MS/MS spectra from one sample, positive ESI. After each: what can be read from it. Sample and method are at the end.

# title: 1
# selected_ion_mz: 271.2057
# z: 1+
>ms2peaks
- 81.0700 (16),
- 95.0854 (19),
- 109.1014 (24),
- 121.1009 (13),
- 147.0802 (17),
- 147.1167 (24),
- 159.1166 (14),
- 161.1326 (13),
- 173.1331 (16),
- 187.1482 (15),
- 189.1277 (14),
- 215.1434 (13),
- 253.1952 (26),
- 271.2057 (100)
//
Composition C19H27O+; not identified further. Confidence 1.00. It comes off at 9.0 min.
Assigned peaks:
81.0700: C6H9+
95.0854: C7H11+
109.1014: C8H13+
147.0802: C10H11O+
161.1326: C12H17+
187.1482: C14H19+ (loss of C5H8O)
189.1277: C13H17O+ (loss of C6H10)
215.1434: C15H19O+ (loss of C4H8)
253.1952: C19H25+ (loss of H2O)
271.2057: C19H27O+ precursor

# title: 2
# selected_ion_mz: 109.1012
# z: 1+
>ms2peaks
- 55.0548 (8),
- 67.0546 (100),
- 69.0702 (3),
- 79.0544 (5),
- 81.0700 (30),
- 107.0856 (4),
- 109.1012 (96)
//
Composition C8H13+; not identified further. Confidence 1.00. It comes off at 9.0 min.
Assigned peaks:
55.0548: C4H7+ (loss of C4H6)
67.0546: C5H7+ (loss of C3H6)
79.0544: C6H7+ (loss of C2H6)
81.0700: C6H9+ (loss of C2H4)
109.1012: C8H13+ precursor

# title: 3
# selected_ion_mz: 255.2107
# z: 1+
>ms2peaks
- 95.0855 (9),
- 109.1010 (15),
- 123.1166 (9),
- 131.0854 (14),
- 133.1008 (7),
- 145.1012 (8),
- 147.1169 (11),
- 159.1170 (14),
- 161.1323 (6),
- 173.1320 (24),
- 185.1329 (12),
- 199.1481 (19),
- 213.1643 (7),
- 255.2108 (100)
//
Composition C19H27+; not identified further. Confidence 1.00. It comes off at 9.1 min.
Assigned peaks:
95.0855: C7H11+
109.1010: C8H13+
123.1166: C9H15+
161.1323: C12H17+ (loss of C7H10)
185.1329: C14H17+ (loss of C5H10)
199.1481: C15H19+ (loss of C4H8)
213.1643: C16H21+ (loss of C3H6)
255.2108: C19H27+ precursor

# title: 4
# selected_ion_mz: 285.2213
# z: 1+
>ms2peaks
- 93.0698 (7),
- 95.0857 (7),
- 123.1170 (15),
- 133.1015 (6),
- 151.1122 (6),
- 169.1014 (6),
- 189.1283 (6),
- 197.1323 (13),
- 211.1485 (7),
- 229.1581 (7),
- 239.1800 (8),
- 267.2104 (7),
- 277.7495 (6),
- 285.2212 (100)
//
Composition C20H29O+; not identified further. Confidence 0.99. It comes off at 9.1 min.
Assigned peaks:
93.0698: C7H9+
95.0857: C7H11+
123.1170: C9H15+
151.1122: C10H15O+
169.1014: C13H13+
189.1283: C13H17O+ (loss of C7H12)
197.1323: C15H17+ (loss of C5H12O)
211.1485: C16H19+ (loss of C4H10O)
229.1581: C16H21O+ (loss of C4H8)
239.1800: C18H23+ (loss of C2H6O)
267.2104: C20H27+ (loss of H2O)
285.2212: C20H29O+ precursor

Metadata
Source given for the study: environmental samples
Instrument: Q Exactive
Sample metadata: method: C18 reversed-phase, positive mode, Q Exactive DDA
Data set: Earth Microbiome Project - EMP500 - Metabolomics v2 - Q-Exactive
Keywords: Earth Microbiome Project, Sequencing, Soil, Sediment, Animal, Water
